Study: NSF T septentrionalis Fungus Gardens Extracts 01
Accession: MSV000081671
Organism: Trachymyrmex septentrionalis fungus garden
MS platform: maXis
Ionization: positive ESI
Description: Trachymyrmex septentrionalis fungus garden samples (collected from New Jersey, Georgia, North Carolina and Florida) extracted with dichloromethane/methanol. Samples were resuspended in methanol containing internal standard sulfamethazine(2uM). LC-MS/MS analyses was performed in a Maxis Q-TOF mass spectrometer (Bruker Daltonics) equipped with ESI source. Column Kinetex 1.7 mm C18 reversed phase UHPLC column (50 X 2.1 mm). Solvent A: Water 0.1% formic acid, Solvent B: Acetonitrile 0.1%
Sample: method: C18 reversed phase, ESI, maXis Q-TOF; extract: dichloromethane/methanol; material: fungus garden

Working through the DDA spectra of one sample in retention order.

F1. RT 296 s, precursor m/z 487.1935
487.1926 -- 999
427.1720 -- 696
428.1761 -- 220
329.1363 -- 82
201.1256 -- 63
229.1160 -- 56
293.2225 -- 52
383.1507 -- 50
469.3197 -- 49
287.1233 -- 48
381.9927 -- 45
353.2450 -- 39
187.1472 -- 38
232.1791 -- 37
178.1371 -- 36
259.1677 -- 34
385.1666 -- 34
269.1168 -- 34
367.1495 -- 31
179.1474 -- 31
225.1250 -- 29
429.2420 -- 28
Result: The ion is C24H32NaO9+.
Assigned peaks: 487.1926 = C24H32NaO9+ (precursor); 427.1720 = C22H28NaO7+ loss of C2H4O2; 367.1495 = C20H24NaO5+; 329.1363 = C17H22NaO5+; 269.1168 = C17H17O3+; 259.1677 = C15H24NaO2+; 225.1250 = C14H18NaO+; 201.1256 = C12H18NaO+; 187.1472 = C14H19+

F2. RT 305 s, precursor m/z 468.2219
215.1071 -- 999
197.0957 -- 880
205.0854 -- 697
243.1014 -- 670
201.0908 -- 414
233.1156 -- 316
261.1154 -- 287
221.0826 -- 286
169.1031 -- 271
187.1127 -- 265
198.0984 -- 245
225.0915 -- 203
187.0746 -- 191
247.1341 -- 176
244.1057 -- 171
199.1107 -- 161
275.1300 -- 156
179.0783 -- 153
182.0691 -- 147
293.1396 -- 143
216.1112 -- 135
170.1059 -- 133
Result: The ion is C23H34NO9+.
Assigned peaks: 247.1341 = C18H17N+•; 243.1014 = C15H15O3+; 225.0915 = C15H13O2+; 221.0826 = C15H11NO+•; 215.1071 = C14H15O2+; 205.0854 = C12H13O3+; 201.0908 = C13H13O2+; 199.1107 = C14H15O+; 197.0957 = C14H13O+; 187.0746 = C12H11O2+

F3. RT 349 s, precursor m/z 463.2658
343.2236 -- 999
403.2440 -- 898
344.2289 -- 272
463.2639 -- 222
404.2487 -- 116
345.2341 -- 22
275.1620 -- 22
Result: Likely formula C24H40O7 ([M+Na]+, ion C24H40NaO7+).
Assigned peaks: 463.2639 = C24H40NaO7+ (precursor); 403.2440 = C22H36NaO5+ loss of C2H4O2; 343.2236 = C20H32NaO3+

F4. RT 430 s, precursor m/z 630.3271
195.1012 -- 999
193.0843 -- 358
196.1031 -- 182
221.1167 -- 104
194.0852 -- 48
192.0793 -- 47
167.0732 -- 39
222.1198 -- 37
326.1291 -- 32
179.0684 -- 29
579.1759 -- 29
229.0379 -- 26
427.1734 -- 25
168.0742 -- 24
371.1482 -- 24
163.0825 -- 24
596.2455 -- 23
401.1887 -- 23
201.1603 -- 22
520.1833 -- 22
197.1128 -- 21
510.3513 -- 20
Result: Likely formula C34H44O10 ([M+NH4]+, ion C34H48NO10+). This ion alone may not settle the call.
Assigned peaks: 221.1167 = C13H17O3+; 195.1012 = C11H15O3+

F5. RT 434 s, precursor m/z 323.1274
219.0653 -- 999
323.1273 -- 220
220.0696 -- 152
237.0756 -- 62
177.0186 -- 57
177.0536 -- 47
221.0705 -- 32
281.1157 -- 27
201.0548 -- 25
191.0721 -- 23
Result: Likely formula C20H18O4 ([M+H]+, ion C20H19O4+).
Assigned peaks: 323.1273 = C20H19O4+ (precursor); 219.0653 = C12H11O4+; 177.0536 = C10H9O3+; 177.0186 = C9H5O4+

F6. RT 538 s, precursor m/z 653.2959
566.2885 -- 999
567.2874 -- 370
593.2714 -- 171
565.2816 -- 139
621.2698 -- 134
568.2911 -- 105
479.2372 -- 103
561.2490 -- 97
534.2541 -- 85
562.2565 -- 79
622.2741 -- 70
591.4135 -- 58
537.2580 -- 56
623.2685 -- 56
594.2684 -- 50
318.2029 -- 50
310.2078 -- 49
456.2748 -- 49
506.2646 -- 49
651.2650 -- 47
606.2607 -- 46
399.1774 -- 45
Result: Likely formula C37H40N4O7 ([M+H]+, ion C37H41N4O7+).
Candidates for C37H40N4O7 [M+H]+, with the chance of each: C=Cc1c(C)c2cc3nc(c4c5nc(cc6[nH]c(cc1[nH]2)c(C)c6CC)C(C)=C5C(=O)OC4(OC)C(=O)OC)C(CCC(=O)OC)C3C 0.15; C=Cc1c(C)c2cc3nc(c(C(=O)C(=O)OC)c4nc(cc5[nH]c(cc1[nH]2)c(C)c5CC)C(C)=C4C(=O)OC)C(CCC(=O)OC)C3C (in silico) 0.05; none of these 0.80
Assigned peaks: 621.2698 = C36H37N4O6+ loss of CH4O; 606.2607 = C36H36N3O6+ loss of CH5NO; 567.2874 = C35H39N2O5+ loss of C2H2N2O2; 566.2885 = C36H40NO5+ loss of CHN3O2; 565.2816 = C34H37N4O4+ loss of C3H4O3; 561.2490 = C34H33N4O4+ loss of C3H8O3; 537.2580 = C30H37N2O7+; 506.2646 = C29H36N3O5+; 318.2029 = C14H28N3O5+

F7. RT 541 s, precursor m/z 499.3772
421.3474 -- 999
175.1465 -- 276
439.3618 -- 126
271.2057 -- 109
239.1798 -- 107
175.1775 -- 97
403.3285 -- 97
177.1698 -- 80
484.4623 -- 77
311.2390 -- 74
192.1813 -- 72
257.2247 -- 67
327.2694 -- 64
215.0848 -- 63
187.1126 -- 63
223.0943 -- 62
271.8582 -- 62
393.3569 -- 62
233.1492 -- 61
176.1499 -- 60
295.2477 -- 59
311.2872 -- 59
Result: The ion is C32H51O4+.
Assigned peaks: 421.3474 = C30H45O+ loss of C2H6O3; 327.2694 = C23H35O+; 271.2057 = C19H27O+; 239.1798 = C18H23+; 215.0848 = C17H11+

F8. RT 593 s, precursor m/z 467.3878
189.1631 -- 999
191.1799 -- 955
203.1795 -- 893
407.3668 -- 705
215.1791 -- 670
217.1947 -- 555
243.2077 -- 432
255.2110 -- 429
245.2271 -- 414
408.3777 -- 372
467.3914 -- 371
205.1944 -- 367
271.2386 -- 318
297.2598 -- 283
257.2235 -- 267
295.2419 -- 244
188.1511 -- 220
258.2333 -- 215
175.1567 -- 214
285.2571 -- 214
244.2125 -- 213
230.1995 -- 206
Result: The ion is C32H51O2+.
Assigned peaks: 467.3914 = C32H51O2+ (precursor); 407.3668 = C30H47+ loss of C2H4O2; 295.2419 = C22H31+; 285.2571 = C21H33+; 258.2333 = C19H30+•; 255.2110 = C19H27+; 245.2271 = C18H29+; 217.1947 = C16H25+; 215.1791 = C16H23+; 205.1944 = C15H25+; 203.1795 = C15H23+; 191.1799 = C14H23+; 189.1631 = C14H21+
